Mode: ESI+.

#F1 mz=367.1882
ms2 = [(57.0703, 2), (134.9844, 8, "C3H4O4P+"), (152.9948, 21, "C3H6O5P+"), (162.9790, 18, "C4H4O5P+"), (180.9898, 100, "C4H6O6P+ (C12H26O lost)"), (181.9931, 4), (199.0006, 3), (237.0521, 9, "C8H14O6P+ (C8H18O lost)"), (255.0627, 5, "C8H16O7P+ (C8H16 lost)")]
Annotation: C16H32O7P+; most likely C16H31O7P as [M+H]+. No structure assigned. Class: Organic phosphonic acids and derivatives. (p = 0.94). RT = 4.8 min.
Chance of each structure for C16H31O7P [M+H]+: CCCCOC(=O)CC(C(=O)O)P(=O)(OCCCC)OCCCC (in silico) (7%); CCCCOC(=O)CC(C(=O)OCCCC)P(=O)(OCC)OCC (in silico) (5%); other (88%)

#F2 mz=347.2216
ms2 = [(81.0700, 12, "C6H9+"), (165.0912, 100, "C10H13O2+ (C11H18O2 lost)"), (177.0913, 15, "C11H13O2+ (C10H18O2 lost)"), (177.1277, 13, "C12H17O+ (C9H14O3 lost)"), (180.9899, 30), (203.1072, 47, "C13H15O2+ (C8H16O2 lost)"), (205.1225, 13, "C13H17O2+ (C8H14O2 lost)"), (311.2004, 13, "C21H27O2+ (2 H2O lost)"), (329.2112, 29, "C21H29O3+ (H2O lost)"), (347.2217, 18, "precursor")]
Annotation: C21H31O4+; most likely C21H30O4 as [M+H]+. No structure assigned. (p = 0.94). RT = 4.8 min.
Chance of each structure for C21H30O4 [M+H]+: Cc1c(C)c2c(c(C)c1O)C=CC(C)(CCCC(C)CCC(=O)O)O2 (in silico) (13%); other (87%)

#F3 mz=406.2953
ms2 = [(145.1014, 13, "C11H13+"), (147.1170, 38, "C11H15+"), (307.2422, 8, "C23H31+ (CH9NO4 lost)"), (325.2526, 76, "C23H33O+ (CH7NO3 lost)"), (326.2560, 21), (335.2370, 9, "C24H31O+ (H9NO3 lost)"), (353.2476, 21, "C24H33O2+ (2 H2O + NH3 lost)"), (371.2581, 100, "C24H35O3+ (H2O + NH3 lost)"), (372.2614, 27), (389.2686, 17, "C24H37O4+ (NH3 lost)")]
Annotation: Composition C24H40NO4+; not identified further. Class: Steroids and steroid derivatives. (p = 1.00). RT = 4.8 min

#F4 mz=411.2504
ms2 = [(134.9845, 5), (152.9949, 10), (162.9791, 11), (180.9899, 100), (237.0523, 16), (255.0628, 10, "C13H12NaO4+ (C11H24 lost)"), (293.1149, 7), (311.1255, 8, "C17H20NaO4+ (C7H16 lost)"), (367.1882, 7, "C21H28NaO4+ (C3H8 lost)"), (411.2506, 87, "precursor")]
Annotation: C24H36NaO4+; most likely C24H36O4 as [M+Na]+. No structure assigned. Class: Steroids and steroid derivatives. This ion alone may not settle the call. (p = 0.92). RT = 4.8 min

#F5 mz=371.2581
ms2 = [(145.1015, 38, "C11H13+"), (147.1171, 100, "C11H15+"), (199.1487, 14, "C15H19+ (C9H16O3 lost)"), (307.2423, 15, "C23H31+ (CH2O2 + H2O lost)"), (325.2527, 100, "C23H33O+ (CH2O2 lost)"), (326.2562, 26), (335.2373, 14, "C24H31O+ (2 H2O lost)"), (353.2479, 20, "C24H33O2+ (H2O lost)"), (355.2632, 16), (371.2581, 35, "precursor")]
Annotation: Composition C24H35O3+; not identified further. Class: Steroids and steroid derivatives. (p = 1.00). RT = 4.8 min

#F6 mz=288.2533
ms2 = [(60.0449, 7), (70.0654, 6, "C4H8N+"), (88.0758, 49, "C4H10NO+"), (90.9766, 8), (95.0855, 7, "C7H11+ (C9H23NO3 lost)"), (106.0864, 100, "C4H12NO2+ (C12H22O lost)"), (107.0899, 5), (227.2005, 20, "C14H27O2+ (C2H7NO lost)"), (270.2787, 7), (288.2536, 14, "precursor")]
Annotation: [M+H]+ of C16H33NO3. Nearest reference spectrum Lauryl diethanolamide, CCCCCCCCCCCC(=O)N(CCO)CCO; the fit is partial, so an isomer is as likely. The spectrum does not place double bonds or branches. (Lipids and lipid-like molecules / Fatty Acyls). RT = 4.8 min

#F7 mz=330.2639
ms2 = [(67.0546, 94, "C5H7+"), (69.0702, 44, "C5H9+"), (81.0701, 100, "C6H9+"), (93.0699, 55, "C7H9+"), (95.0856, 59, "C7H11+"), (107.0856, 43, "C8H11+"), (109.1014, 85, "C8H13+"), (155.1068, 49, "C9H15O2+ (C9H21NO2 lost)"), (173.1175, 44, "C9H17O3+ (C9H19NO lost)"), (277.2163, 65, "C18H29O2+ (2 H2O + NH3 lost)")]
Annotation: Composition C18H36NO4+; not identified further. (p = 1.00). RT = 4.8 min

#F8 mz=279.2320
ms2 = [(57.0704, 46, "C4H9+"), (67.0546, 63, "C5H7+"), (81.0701, 100, "C6H9+ (C12H22O2 lost)"), (93.0700, 39, "C7H9+ (C11H22O2 lost)"), (95.0856, 89, "C7H11+ (C11H20O2 lost)"), (107.0857, 42, "C8H11+ (C10H20O2 lost)"), (109.1013, 49, "C8H13+ (C10H18O2 lost)"), (121.1014, 26, "C9H13+ (C9H18O2 lost)"), (123.1171, 27, "C9H15+ (C9H16O2 lost)"), (279.2318, 81, "precursor")]
Annotation: Composition C18H31O2+; not identified further. Class: Fatty Acyls. (p = 1.00). RT = 4.8 min

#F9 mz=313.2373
ms2 = [(67.0546, 54, "C5H7+"), (81.0701, 100, "C6H9+"), (95.0856, 79, "C7H11+"), (109.1014, 75, "C8H13+"), (121.1014, 50, "C9H13+ (C9H20O4 lost)"), (125.0964, 49, "C8H13O+ (C10H20O3 lost)"), (149.0600, 49), (277.2162, 82, "C18H29O2+ (2 H2O lost)"), (279.2319, 60), (295.2267, 88, "C18H31O3+ (H2O lost)")]
Annotation: Level 3: related to FA 18:2;O, with +O (+15.9949 Da). That gives C18H32O4 ([M+H]+). Probably an extra oxygen (hydroxylated or oxidized form); the site is not known. The scaffold is a hypothesis. RT = 4.8 min

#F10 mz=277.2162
ms2 = [(57.0703, 44, "C4H9+"), (67.0546, 50, "C5H7+"), (81.0701, 89, "C6H9+ (C12H20O2 lost)"), (93.0699, 75, "C7H9+ (C11H20O2 lost)"), (95.0856, 74, "C7H11+ (C11H18O2 lost)"), (107.0857, 46, "C8H11+ (C10H18O2 lost)"), (109.1013, 43, "C8H13+ (C10H16O2 lost)"), (121.1013, 57, "C9H13+ (C9H16O2 lost)"), (135.1172, 50, "C10H15+ (C8H14O2 lost)"), (277.2162, 100, "precursor")]
Annotation: Composition C18H29O2+; not identified further. (p = 1.00). RT = 4.9 min

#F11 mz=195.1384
ms2 = [(67.0546, 33, "C5H7+ (C7H12O2 lost)"), (73.0287, 25, "C3H5O2+ (C9H14 lost)"), (81.0700, 63, "C6H9+ (C6H10O2 lost)"), (89.0597, 100), (93.0699, 51, "C7H9+ (C5H10O2 lost)"), (95.0492, 33, "C6H7O+ (C6H12O lost)"), (95.0855, 32, "C7H11+ (C5H8O2 lost)"), (113.9639, 65), (131.9512, 25), (167.0704, 27)]
Annotation: Composition C12H19O2+; not identified further. (p = 1.00). RT = 4.9 min

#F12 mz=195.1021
ms2 = [(67.0545, 21, "C5H7+ (C6H8O3 lost)"), (81.0701, 35, "C6H9+ (C5H6O3 lost)"), (89.0598, 63), (93.0699, 27, "C7H9+ (C4H6O3 lost)"), (95.0492, 65, "C6H7O+ (C5H8O2 lost)"), (113.9639, 33), (131.9512, 14), (149.0600, 22, "C9H9O2+ (C2H6O lost)"), (149.9617, 14), (167.0704, 100, "C9H11O3+ (C2H4 lost)")]
Annotation: C11H15O3+; most likely C11H14O3 as [M+H]+. No structure assigned. (p = 0.96). RT = 4.9 min

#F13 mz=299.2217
ms2 = [(69.0702, 24, "C5H9+"), (71.0858, 28, "C5H11+"), (81.0700, 24, "C6H9+"), (89.0598, 76), (95.0855, 31, "C7H11+"), (97.1012, 24, "C7H13+"), (133.0864, 45), (151.1118, 35, "C10H15O+ (C7H16O3 lost)"), (263.2008, 53, "C17H27O2+ (2 H2O lost)"), (281.2112, 100, "C17H29O3+ (H2O lost)")]
Annotation: C17H31O4+; most likely C17H30O4 as [M+H]+. No structure assigned. (p = 0.97). RT = 4.9 min

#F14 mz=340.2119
ms2 = [(71.0858, 17, "C5H11+"), (81.0700, 21, "C6H9+"), (93.0700, 27, "C7H9+"), (95.0856, 34, "C7H11+"), (107.0857, 23, "C8H11+"), (145.1016, 22, "C11H13+ (C7H17NO5 lost)"), (159.1170, 22, "C12H15+ (C6H15NO5 lost)"), (259.1692, 100, "C17H23O2+ (CH7NO3 lost)"), (321.2577, 74), (322.2610, 44)]
Annotation: C18H30NO5+; most likely C18H26O5 as [M+NH4]+. No structure assigned. (p = 0.96). RT = 4.9 min

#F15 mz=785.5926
ms2 = [(135.1171, 8, "C10H15+"), (175.1484, 6, "C13H19+"), (195.1384, 7, "C12H19O2+"), (215.1795, 9, "C16H23+"), (221.1537, 6, "C14H21O2+"), (243.2107, 6, "C18H27+"), (321.2576, 7, "C24H33+"), (339.2683, 14, "C24H35O+"), (357.2788, 100, "C24H37O2+"), (358.2822, 25)]
Annotation: Composition C48H81O8+; not identified further. Class: Steroids and steroid derivatives. (p = 1.00). RT = 5.0 min.
Chance of each structure for C24H40O4 [2M+H]+: Deoxycholic acid, CC(CCC(=O)O)C1CCC2C3CCC4CC(O)CCC4(C)C3CC(O)C12C (30%); ChenoDeoxyCholic acid, CC(CCC(=O)O)C1CCC2C3C(O)CC4CC(O)CCC4(C)C3CCC12C (13%); Hyodeoxycholic acid, CC(CCC(=O)O)C1CCC2C3CC(O)C4CC(O)CCC4(C)C3CCC12C (5%); CC(CCC(=O)O)C1CCC2C3CCC4CC(O)CCC4(C)C3C(O)CC12C (4%); 1beta,3alpha-Dihydroxy-5beta-cholan-24-oic Acid, CC(CCC(=O)O)C1CCC2C3CCC4CC(O)CC(O)C4(C)C3CCC12C (3%); other (45%)

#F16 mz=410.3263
ms2 = [(81.0700, 10, "C6H9+"), (95.0855, 8, "C7H11+"), (135.1171, 11, "C10H15+"), (147.1171, 8, "C11H15+"), (161.1325, 8, "C12H17+"), (215.1795, 12, "C16H23+ (C8H21NO4 lost)"), (339.2688, 13, "C24H35O+ (H9NO3 lost)"), (356.2669, 9), (357.2790, 100, "C24H37O2+ (2 H2O + NH3 lost)"), (358.2823, 31)]
Annotation: [M+NH4]+, C24H40O4, CC(CCC(=O)O)C1CCC2C3CCC4CC(O)CCC4(C)C3CC(O)C12C, Deoxycholic acid [level 2] The isomer ChenoDeoxyCholic acid (CC(CCC(=O)O)C1CCC2C3C(O)CC4CC(O)CCC4(C)C3CCC12C) fits about as well. Belongs to Steroids and steroid derivatives. RT = 5.0 min

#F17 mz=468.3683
ms2 = [(95.0856, 7, "C7H11+"), (145.1014, 14, "C11H13+"), (159.1169, 12, "C12H15+"), (213.1640, 11, "C16H21+"), (227.1793, 7, "C17H23+"), (241.1949, 7, "C18H25+"), (397.3102, 100, "C27H41O2+ (H9NO3 lost)"), (398.3135, 34), (415.3206, 32, "C27H43O3+ (2 H2O + NH3 lost)"), (416.3240, 10)]
Annotation: C27H46O5, seen as [M+NH4]+. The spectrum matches trihydroxycholestanoic acid, C(CCC(C)C(=O)O)C(C)C1CCC2C3C(O)CC4CC(O)CCC4(C)C3CC(O)C12C (MSI level 2). Belongs to Steroids and steroid derivatives. RT = 5.0 min

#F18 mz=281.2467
ms2 = [(55.0547, 42, "C4H7+"), (57.0704, 63, "C4H9+"), (69.0702, 100, "C5H9+"), (71.0858, 43, "C5H11+"), (81.0700, 83, "C6H9+"), (83.0856, 92, "C6H11+ (C12H22O2 lost)"), (95.0855, 67, "C7H11+ (C11H22O2 lost)"), (97.1012, 73, "C7H13+ (C11H20O2 lost)"), (109.1013, 55, "C8H13+ (C10H20O2 lost)"), (111.1168, 43, "C8H15+ (C10H18O2 lost)")]
Annotation: Composition C18H33O2+; not identified further. Class: Fatty Acyls. (p = 1.00). RT = 5.0 min

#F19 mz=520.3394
ms2 = [(86.0965, 13, "C5H12N+"), (89.0598, 16), (104.1071, 100, "C5H14NO+"), (105.0702, 8, "C8H9+"), (133.0862, 11), (135.1170, 8, "C10H15+"), (149.0601, 41, "C9H9O2+"), (163.0756, 16, "C10H11O2+"), (184.0737, 100, "C5H15NO4P+"), (193.0866, 8, "C11H13O3+")]
Annotation: Lipid: LPC 18:2 (C26H50NO7P, [M+H]+). RT = 5.1 min

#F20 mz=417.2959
ms2 = [(60.0448, 15, "C2H6NO+"), (106.0500, 49, "C3H8NO3+"), (116.0344, 17, "C4H6NO3+"), (145.0610, 100, "C5H9N2O3+"), (163.0713, 9, "C5H11N2O4+"), (237.2211, 23, "C16H29O+ (C5H12N2O5 lost)"), (266.2478, 11, "C17H32NO+ (C4H9NO5 lost)"), (312.2532, 29, "C18H34NO3+ (C3H7NO3 lost)"), (381.2751, 10, "C21H37N2O4+ (2 H2O lost)"), (399.2859, 14, "C21H39N2O5+ (H2O lost)")]
Annotation: C21H41N2O6+; most likely C21H40N2O6 as [M+H]+. No structure assigned. Class: Carboxylic acids and derivatives. (p = 1.00). RT = 5.2 min.
Chance of each structure for C21H40N2O6 [M+H]+: CCCCCCCCCCCCCC(O)CC(=O)NCC(=O)NC(CO)C(=O)O (in silico) (15%); CC(C)CCCCCCCCCCC(O)CC(=O)NCC(=O)NC(CO)C(=O)O (in silico) (6%); other (79%)

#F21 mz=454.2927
ms2 = [(57.0703, 12, "C4H9+"), (62.0604, 27, "C2H8NO+"), (71.0858, 10, "C5H11+"), (81.0700, 5, "C6H9+"), (85.1013, 6, "C6H13+"), (95.0855, 8, "C7H11+"), (155.0105, 10, "C3H8O5P+"), (282.2791, 10, "C18H36NO+ (C3H9O6P lost)"), (313.2736, 100, "C19H37O3+ (C2H8NO4P lost)"), (314.2770, 23)]
Annotation: [M+H]+ of LPE 16:0, C21H44NO7P (rule-based lipid annotation). RT = 5.2 min

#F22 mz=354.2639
ms2 = [(67.0545, 8, "C5H7+"), (107.0857, 9, "C8H11+"), (109.1014, 7, "C8H13+"), (165.0911, 19, "C10H13O2+ (C10H23NO2 lost)"), (171.1017, 9, "C9H15O3+ (C11H21NO lost)"), (193.1226, 9, "C12H17O2+ (C8H19NO2 lost)"), (245.1898, 10, "C17H25O+ (C3H11NO3 lost)"), (291.1953, 100, "C18H27O3+ (C2H9NO lost)"), (292.1988, 17), (309.2059, 9, "C18H29O4+ (C2H7N lost)")]
Annotation: Composition C20H36NO4+; not identified further. Class: Fatty Acyls. (p = 1.00). RT = 5.4 min

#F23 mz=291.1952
ms2 = [(67.0546, 42, "C5H7+"), (93.0699, 30, "C7H9+ (C11H18O3 lost)"), (107.0856, 41, "C8H11+ (C10H16O3 lost)"), (109.1013, 30, "C8H13+ (C10H14O3 lost)"), (125.0963, 25, "C8H13O+ (C10H14O2 lost)"), (165.0911, 100, "C10H13O2+ (C8H14O lost)"), (179.1069, 26, "C11H15O2+ (C7H12O lost)"), (245.1900, 38, "C17H25O+ (CH2O2 lost)"), (275.2007, 92), (291.1945, 78, "precursor")]
Annotation: Composition C18H27O3+; not identified further. (p = 0.98). RT = 5.4 min

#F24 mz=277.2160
ms2 = [(57.0704, 52, "C4H9+"), (64.9778, 50), (67.0546, 61, "C5H7+"), (81.0700, 95, "C6H9+ (C12H20O2 lost)"), (93.0700, 100, "C7H9+ (C11H20O2 lost)"), (95.0855, 92, "C7H11+ (C11H18O2 lost)"), (107.0856, 79, "C8H11+ (C10H18O2 lost)"), (121.1014, 92, "C9H13+ (C9H16O2 lost)"), (135.1171, 76, "C10H15+ (C8H14O2 lost)"), (277.2160, 90, "precursor")]
Annotation: Composition C18H29O2+; not identified further. Class: Fatty Acyls. (p = 1.00). RT = 5.5 min

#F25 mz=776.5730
ms2 = [(57.0704, 49, "C4H9+"), (71.0858, 35, "C5H11+"), (73.0651, 9, "C4H9O+"), (85.1013, 22, "C6H13+"), (87.0441, 16, "C4H7O2+"), (89.0597, 100, "C4H9O2+"), (97.1012, 5, "C7H13+"), (117.0912, 11, "C6H13O2+"), (133.0862, 52, "C6H13O3+"), (177.1124, 10, "C8H17O4+")]
Annotation: C38H82NO14+; most likely C38H78O14 as [M+NH4]+. No structure assigned. Class: Organooxygen compounds. (p = 0.93). RT = 5.6 min.
Chance of each structure for C38H78O14 [M+NH4]+: CCCCCCCCCCCCOCCOCCOCCOCCOCCOCCOCCOCCOCCOCCOCCOCCOCCO (47%); other (53%)

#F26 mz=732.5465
ms2 = [(57.0703, 45, "C4H9+"), (69.0702, 6, "C5H9+"), (71.0858, 37, "C5H11+"), (73.0650, 7, "C4H9O+"), (85.1013, 27, "C6H13+"), (87.0441, 11, "C4H7O2+"), (89.0597, 100, "C4H9O2+"), (117.0912, 10, "C6H13O2+"), (133.0862, 51, "C6H13O3+"), (177.1124, 12, "C8H17O4+")]
Annotation: C36H78NO13+; most likely C36H74O13 as [M+NH4]+. No structure assigned. Class: Organooxygen compounds. (p = 0.92). RT = 5.6 min.
Chance of each structure for C36H74O13 [M+NH4]+: CCCCCCCCCCCCOCCOCCOCCOCCOCCOCCOCCOCCOCCOCCOCCOCCO (46%); other (54%)

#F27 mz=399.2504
ms2 = [(55.0547, 30, "C4H7+"), (57.0703, 76, "C4H9+ (piece *CCCC)"), (59.0608, 9), (83.0856, 34, "C6H11+"), (85.0285, 10, "C4H5O2+"), (98.9842, 17, "H4O4P+"), (101.0962, 39, "C6H13O+ (piece *CCOCCCC)"), (143.0106, 19, "C2H8O5P+"), (199.0735, 100, "C6H16O5P+"), (299.1617, 41, "C12H28O6P+ (piece *OP(=O)(OCCOCCCC)OCCOCCCC)")]
Annotation: C18H39O7P, seen as [M+H]+; assigned to Tri(butoxyethyl)phosphate, CCCCOCCOP(=O)(OCCOCCCC)OCCOCCCC. Class: Organic phosphoric acids and derivatives. (p = 0.96). RT = 5.6 min.
Chance of each structure for C18H39O7P [M+H]+: Tri(butoxyethyl)phosphate, CCCCOCCOP(=O)(OCCOCCCC)OCCOCCCC (96%); other (4%)

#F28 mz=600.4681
ms2 = [(57.0703, 48, "C4H9+"), (71.0858, 37, "C5H11+"), (73.0650, 6, "C4H9O+"), (85.1013, 27, "C6H13+"), (87.0441, 8, "C4H7O2+"), (89.0597, 100, "C4H9O2+"), (97.1012, 5, "C7H13+"), (117.0911, 6, "C6H13O2+"), (133.0862, 49, "C6H13O3+"), (177.1123, 9, "C8H17O4+")]
Annotation: Putatively Polidocanol (C30H62O10, [M+NH4]+): CCCCCCCCCCCCOCCOCCOCCOCCOCCOCCOCCOCCOCCO Chain isomers are possible. Belongs to Organooxygen compounds. RT = 5.6 min

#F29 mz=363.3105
ms2 = [(57.0703, 74, "C4H9+"), (71.0858, 56, "C5H11+"), (85.1013, 44, "C6H13+"), (89.0598, 100), (133.0862, 45), (151.0966, 9, "C6H15O4+"), (177.1127, 6), (195.1232, 33, "C8H19O5+ (C12H24 lost)"), (241.2162, 11), (363.3108, 8, "precursor")]
Annotation: Level 2: 3,6,9,12-Tetraoxatetracosan-1-ol | C20H42O5 | [M+H]+ | CCCCCCCCCCCCOCCOCCOCCOCCO Branching and double-bond position are not determined by this spectrum. RT = 5.8 min

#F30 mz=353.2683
ms2 = [(71.0858, 35, "C5H11+"), (81.0700, 22, "C6H9+"), (95.0856, 24, "C7H11+"), (99.0804, 23, "C6H11O+"), (165.1275, 67, "C11H17O+ (C10H20O3 lost)"), (289.2526, 34, "C20H33O+ (CH2O2 + H2O lost)"), (317.2475, 100, "C21H33O2+ (2 H2O lost)"), (318.2510, 27), (335.2580, 86, "C21H35O3+ (H2O lost)"), (336.2620, 23)]
Annotation: C21H37O4+; most likely C21H36O4 as [M+H]+. No structure assigned. (p = 0.92). RT = 5.8 min

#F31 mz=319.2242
ms2 = [(57.0703, 8, "C4H9+"), (69.0701, 1, "C5H9+"), (71.0858, 5, "C5H11+"), (85.1013, 4, "C6H13+"), (89.0597, 12), (97.0649, 1, "C6H9O+"), (133.0862, 2), (135.1172, 1, "C10H15+ (C8H17NaO3 lost)"), (151.0965, 6), (319.2243, 100, "precursor")]
Annotation: Composition C18H32NaO3+; not identified further. This ion alone may not settle the call. (p = 0.97). RT = 5.9 min

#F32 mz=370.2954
ms2 = [(57.0704, 26, "C4H9+"), (71.0858, 45, "C5H11+"), (85.1013, 30, "C6H13+"), (89.0598, 45), (121.0649, 64, "C8H9O+"), (133.0862, 33), (139.0757, 11, "C8H11O2+"), (165.0911, 56, "C10H13O2+"), (227.1279, 100, "C12H19O4+ (C9H21N lost)"), (228.1311, 15)]
Annotation: C21H40NO4+; most likely C21H36O4 as [M+NH4]+. No structure assigned. Class: Phenol ethers. (p = 0.94). RT = 5.9 min.
Chance of each structure for C21H36O4 [M+NH4]+: CCCCCCC(C)(C)c1ccc(OCCOCCOCCO)cc1 (30%); other (70%)

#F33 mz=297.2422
ms2 = [(67.0546, 35, "C5H7+"), (69.0702, 39, "C5H9+"), (81.0700, 62, "C6H9+"), (83.0856, 53, "C6H11+"), (93.0699, 46, "C7H9+"), (95.0855, 66, "C7H11+"), (107.0856, 54, "C8H11+ (C10H22O3 lost)"), (121.1014, 94, "C9H13+ (C9H20O3 lost)"), (135.1171, 77, "C10H15+ (C8H18O3 lost)"), (233.2263, 100, "C17H29+ (CH2O2 + H2O lost)")]
Annotation: Composition C18H33O3+; not identified further. (p = 1.00). RT = 6.0 min

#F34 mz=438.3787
ms2 = [(57.0704, 67, "C4H9+"), (69.0702, 5, "C5H9+"), (71.0858, 60, "C5H11+"), (85.1013, 40, "C6H13+"), (89.0597, 100), (133.0862, 61), (177.1123, 9), (239.1489, 32, "C10H23O6+ (C13H29N lost)"), (421.3523, 18, "C23H49O6+ (NH3 lost)"), (422.3559, 6)]
Annotation: C23H52NO6+; most likely C23H48O6 as [M+NH4]+. No structure assigned. Class: Organooxygen compounds. (p = 0.99). RT = 6.0 min.
Chance of each structure for C23H48O6 [M+NH4]+: 2-[2-[2-[2-(2-tridecoxyethoxy)ethoxy]ethoxy]ethoxy]ethanol, CCCCCCCCCCCCCOCCOCCOCCOCCOCCO (30%); other (70%)

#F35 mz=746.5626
ms2 = [(57.0703, 37, "C4H9+"), (71.0858, 36, "C5H11+"), (73.0650, 7, "C4H9O+"), (85.1012, 22, "C6H13+"), (87.0441, 14, "C4H7O2+"), (89.0597, 100, "C4H9O2+"), (90.0630, 4), (117.0911, 8, "C6H13O2+"), (133.0862, 46, "C6H13O3+"), (177.1123, 9, "C8H17O4+")]
Annotation: C37H80NO13+; most likely C37H76O13 as [M+NH4]+. No structure assigned. Class: Organooxygen compounds. (p = 0.98). RT = 6.0 min.
Chance of each structure for C37H76O13 [M+NH4]+: CCCCCCCCCCCCCOCCOCCOCCOCCOCCOCCOCCOCCOCCOCCOCCOCCO (30%); CC(C)CCCCCCCCCCOCCOCCOCCOCCOCCOCCOCCOCCOCCOCCOCCOCCO (6%); other (64%)

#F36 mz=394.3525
ms2 = [(57.0704, 96, "C4H9+"), (71.0858, 90, "C5H11+"), (85.1013, 57, "C6H13+"), (89.0597, 100), (133.0862, 47), (177.1124, 11), (195.1232, 68, "C8H19O5+ (C13H29N lost)"), (337.1825, 16), (377.3262, 45, "C21H45O5+ (NH3 lost)"), (378.3297, 13)]
Annotation: C21H48NO5+; most likely C21H44O5 as [M+NH4]+. No structure assigned. Class: Organooxygen compounds. (p = 0.99). RT = 6.0 min.
Chance of each structure for C21H44O5 [M+NH4]+: 2-[2-[2-(2-tridecoxyethoxy)ethoxy]ethoxy]ethanol, CCCCCCCCCCCCCOCCOCCOCCOCCO (30%); 2-[2-[2-[2-(11-methyldodecoxy)ethoxy]ethoxy]ethoxy]ethanol, CC(C)CCCCCCCCCCOCCOCCOCCOCCO (5%); other (65%)

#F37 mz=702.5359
ms2 = [(57.0703, 36, "C4H9+"), (69.0702, 4, "C5H9+"), (71.0858, 36, "C5H11+"), (73.0650, 8, "C4H9O+"), (85.1013, 24, "C6H13+"), (87.0441, 11, "C4H7O2+"), (89.0597, 100, "C4H9O2+"), (117.0912, 8, "C6H13O2+"), (133.0862, 52, "C6H13O3+"), (177.1124, 12, "C8H17O4+")]
Annotation: C35H76NO12+; most likely C35H72O12 as [M+NH4]+. No structure assigned. Class: Organooxygen compounds. (p = 0.96). RT = 6.0 min.
Chance of each structure for C35H72O12 [M+NH4]+: CCCCCCCCCCCCCOCCOCCOCCOCCOCCOCCOCCOCCOCCOCCOCCO (30%); CC(C)CCCCCCCCCCOCCOCCOCCOCCOCCOCCOCCOCCOCCOCCOCCO (8%); other (62%)

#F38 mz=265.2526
ms2 = [(69.0703, 67, "C5H9+ (C13H24O lost)"), (81.0701, 74, "C6H9+ (C12H24O lost)"), (83.0857, 74, "C6H11+ (C12H22O lost)"), (95.0856, 61, "C7H11+ (C11H22O lost)"), (97.1013, 61, "C7H13+ (C11H20O lost)"), (109.1013, 56, "C8H13+ (C10H20O lost)"), (135.1171, 55, "C10H15+ (C8H18O lost)"), (247.2422, 62, "C18H31+ (H2O lost)"), (249.1486, 70), (265.2527, 100, "precursor")]
Annotation: Composition C18H33O+; not identified further. Class: Fatty Acyls. (p = 1.00). RT = 6.0 min

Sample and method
Sample origin: Homo sapiens
Mass spectrometer: Q Exactive
Study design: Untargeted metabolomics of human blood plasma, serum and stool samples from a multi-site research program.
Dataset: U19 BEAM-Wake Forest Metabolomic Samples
Keywords: Serum, Plasma, Fecal
Repository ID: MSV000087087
